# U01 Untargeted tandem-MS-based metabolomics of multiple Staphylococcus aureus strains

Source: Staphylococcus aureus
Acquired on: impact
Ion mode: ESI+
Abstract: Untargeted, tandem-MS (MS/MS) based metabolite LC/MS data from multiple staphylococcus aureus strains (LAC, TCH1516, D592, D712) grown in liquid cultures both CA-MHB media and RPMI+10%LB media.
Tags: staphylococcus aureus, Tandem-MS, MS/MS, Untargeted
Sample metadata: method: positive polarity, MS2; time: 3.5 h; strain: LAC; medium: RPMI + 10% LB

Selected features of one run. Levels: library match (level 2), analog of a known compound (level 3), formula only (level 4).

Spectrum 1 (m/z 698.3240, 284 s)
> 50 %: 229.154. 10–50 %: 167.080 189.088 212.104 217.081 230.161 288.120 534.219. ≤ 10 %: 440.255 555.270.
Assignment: Unknown.

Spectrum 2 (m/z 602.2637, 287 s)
> 50 %: 217.133 [C13H17N2O+]. 10–50 %: 116.070 [C5H10NO2+] 167.081 [C8H11N2O2+] 218.137 245.128 [C14H17N2O2+] 263.139 340.132 360.191. ≤ 10 %: 257.097 [C16H17OS+] 341.135.
Assignment: Likely formula C29H39N5O7S ([M+H]+, ion C29H40N5O7S+). (p = 0.98).
Chance of each structure for C29H39N5O7S [M+H]+: CSCCC(NC(=O)C1CCC(=O)N1)C(=O)N1CCCC1C(=O)NC(Cc1ccccc1)C(=O)N1CCCC1C(=O)O (in silico): 0.22 | none of these: 0.78

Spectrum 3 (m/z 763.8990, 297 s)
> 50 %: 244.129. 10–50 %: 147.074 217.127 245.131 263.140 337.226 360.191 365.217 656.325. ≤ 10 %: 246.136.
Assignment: No confident match or formula.

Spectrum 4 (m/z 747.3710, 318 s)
> 50 %: 233.127 [C13H17N2O2+] 261.122 [C14H17N2O3+]. 10–50 %: 234.128 376.183 469.243. ≤ 10 %: 211.146 [C16H19+] 262.126 279.134 372.192 604.322.
Assignment: Likely formula C39H50N6O9 ([M+H]+, ion C39H51N6O9+). (p = 0.94)

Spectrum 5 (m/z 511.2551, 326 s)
> 50 %: 227.117 [C14H15N2O+] 255.112 [C15H15N2O2+]. 10–50 %: 228.117 [C6H18N3O6+] 283.107 [C16H15N2O3+]. ≤ 10 %: 121.894 130.061 [C4H8N3O2+] 229.122 229.151 [C11H21N2O3+] 256.122 284.104.
Assignment: Likely formula C27H34N4O6 ([M+H]+, ion C27H35N4O6+). (p = 0.91)

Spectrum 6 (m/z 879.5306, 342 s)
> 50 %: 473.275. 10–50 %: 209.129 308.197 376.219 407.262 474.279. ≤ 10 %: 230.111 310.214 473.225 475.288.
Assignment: Unassigned.

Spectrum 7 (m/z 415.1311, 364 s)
> 50 %: 171.043 199.074. 10–50 %: 172.047 181.064 200.078 256.094 [C15H14NO3+ loss of C6H9NO2S]. ≤ 10 %: 182.060 [C12H8NO+] 183.066 210.078 [C7H16NO4S+] 239.116 [C15H15N2O+ loss of C6H8O4S].
Assignment: [M+H]+, C21H22N2O5S, CCOc1ccc2ccccc2c1C(=O)NC1C(=O)N2C1SC(C)(C)C2C(=O)O, nafcillin [level 2]
